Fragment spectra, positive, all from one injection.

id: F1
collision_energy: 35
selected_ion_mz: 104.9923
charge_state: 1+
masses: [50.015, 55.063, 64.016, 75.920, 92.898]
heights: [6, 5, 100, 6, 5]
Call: Not annotated. It comes off at 643 s.

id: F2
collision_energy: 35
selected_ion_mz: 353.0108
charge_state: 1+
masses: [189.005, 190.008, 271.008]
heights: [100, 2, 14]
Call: No annotation. It comes off at 642 s.

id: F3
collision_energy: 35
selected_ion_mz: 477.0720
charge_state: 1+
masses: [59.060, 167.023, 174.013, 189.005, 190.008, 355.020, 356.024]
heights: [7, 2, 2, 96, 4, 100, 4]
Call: No annotation. It comes off at 643 s.

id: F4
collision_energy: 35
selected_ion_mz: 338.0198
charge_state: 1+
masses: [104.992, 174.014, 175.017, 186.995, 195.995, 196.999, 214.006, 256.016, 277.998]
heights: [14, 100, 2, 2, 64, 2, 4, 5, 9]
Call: Unknown. It comes off at 642 s.

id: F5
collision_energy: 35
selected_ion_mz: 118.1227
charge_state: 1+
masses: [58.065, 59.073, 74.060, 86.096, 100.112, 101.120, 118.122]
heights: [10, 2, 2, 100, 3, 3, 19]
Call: Ion formula C6H16NO+; adduct and structure open. (p = 1.00). It comes off at 640 s.

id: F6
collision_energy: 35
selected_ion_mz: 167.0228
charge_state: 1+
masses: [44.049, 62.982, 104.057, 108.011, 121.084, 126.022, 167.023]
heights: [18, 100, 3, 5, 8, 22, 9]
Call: No annotation. It comes off at 641 s.

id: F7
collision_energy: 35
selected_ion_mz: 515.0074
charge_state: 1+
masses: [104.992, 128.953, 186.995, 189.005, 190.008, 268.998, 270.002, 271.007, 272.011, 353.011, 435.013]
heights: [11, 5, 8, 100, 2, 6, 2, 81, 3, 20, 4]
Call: Unassigned. It comes off at 641 s.

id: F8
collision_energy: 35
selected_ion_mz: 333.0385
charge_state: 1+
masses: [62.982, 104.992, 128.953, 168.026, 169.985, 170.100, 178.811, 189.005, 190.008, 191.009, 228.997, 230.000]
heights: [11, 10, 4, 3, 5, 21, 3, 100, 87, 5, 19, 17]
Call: Not annotated. It comes off at 643 s.

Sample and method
Source: Homo sapiens
Acquired on: Thermo Orbitrap Fusion Lumos Tribrid
Study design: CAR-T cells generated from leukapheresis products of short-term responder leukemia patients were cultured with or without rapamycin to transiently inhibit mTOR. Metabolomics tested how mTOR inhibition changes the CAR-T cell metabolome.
Material: CAR-T cells
Method: HILIC positive mode
Treatment: untreated control
Health: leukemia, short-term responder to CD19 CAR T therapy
Run details: outcome: Short term responders
Data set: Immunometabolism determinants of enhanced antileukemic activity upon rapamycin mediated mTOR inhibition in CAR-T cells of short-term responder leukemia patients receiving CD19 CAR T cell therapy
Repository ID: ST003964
